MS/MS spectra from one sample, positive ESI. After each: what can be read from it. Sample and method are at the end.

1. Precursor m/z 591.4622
55.055: 14 C4H7+ / 67.055: 63 C5H7+ / 69.070: 27 C5H9+ / 71.086: 15 C5H11+ / 79.054: 22 C6H7+
81.070: 100 C6H9+ / 83.086: 23 C6H11+ / 93.070: 32 C7H9+ / 95.086: 98 C7H11+ / 97.101: 21 C7H13+
105.070: 13 C8H9+ / 107.086: 27 C8H11+ / 109.101: 47 C8H13+ / 119.086: 19 C9H11+ / 121.101: 30
123.117: 26 C9H15+ / 125.096: 14 C8H13O+ / 133.101: 17 / 135.117: 27 C10H15+ / 137.133: 17 C10H17+
147.117: 17 C11H15+ / 149.133: 17 C11H17+ / 151.112: 35 C10H15O+ / 161.133: 18 C12H17+ / 173.133: 15 C13H17+
277.216: 85 C18H29O2+ / 279.232: 49 C18H31O2+ / 295.227: 20 C18H31O3+
Identity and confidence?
The ion is C36H63O6+. (p = 0.99). RT 10.4 min.

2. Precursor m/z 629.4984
67.055: 18 C5H7+ / 69.070: 8 C5H9+ / 79.054: 4 / 81.070: 30 C6H9+ / 83.086: 6 C6H11+
93.070: 7 C7H9+ / 95.086: 27 C7H11+ / 97.101: 10 C7H13+ / 107.086: 7 C8H11+ / 109.101: 17 C8H13+
121.101: 11 / 123.117: 11 C9H15+ / 125.096: 8 C8H13O+ / 135.117: 9 C10H15+ / 137.133: 9 C10H17+
139.112: 7 C9H15O+ / 147.117: 6 C11H15+ / 149.133: 4 C11H17+ / 165.128: 5 C11H17O+ / 171.102: 4 C9H15O3+
173.117: 4 / 173.133: 4 / 185.117: 7 C10H17O3+ / 189.112: 9 C9H17O4+ / 243.211: 6 C18H27+
261.222: 15 C18H29O+ / 279.232: 100 C18H31O2+ / 297.243: 21 C18H33O3+
Which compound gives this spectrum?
The ion is C36H69O8+. (p = 0.99). RT 10.4 min.

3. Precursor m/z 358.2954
55.018: 20 C3H3O+ / 69.070: 5 C5H9+ / 71.049: 20 C4H7O+ / 74.097: 59 / 81.071: 11 C6H9+
95.086: 5 C7H11+ / 97.102: 13 C7H13+ / 99.044: 13 C5H7O2+ / 109.101: 8 C8H13+ / 125.096: 100 C8H13O+
133.066: 6 C9H9O+ / 133.102: 5 / 134.068: 4 / 135.117: 7 C10H15+ / 137.096: 5 C9H13O+
141.127: 29 C9H17O+ / 155.107: 15 C9H15O2+ / 167.107: 13 C10H15O2+ loss of C10H25NO2 / 173.118: 11 C9H17O3+ loss of C11H23NO / 179.142: 4
221.998: 4 / 235.074: 5 / 259.205: 6 C18H27O+ loss of C2H13NO3 / 277.217: 96 C18H29O2+ loss of C2H11NO2 / 277.246: 7
295.227: 48 C18H31O3+ loss of C2H9NO / 309.782: 4 / 313.239: 13
Identity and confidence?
The ion is C20H40NO4+. (p = 0.95). RT 10.5 min.

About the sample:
Instrument: Q Exactive
Sample: material: Tomato; method: reverse phase C18, positive ESI, Q Exactive; extract: methanol-water 4:1
Data set: Burger ingredients common human diet
Keywords: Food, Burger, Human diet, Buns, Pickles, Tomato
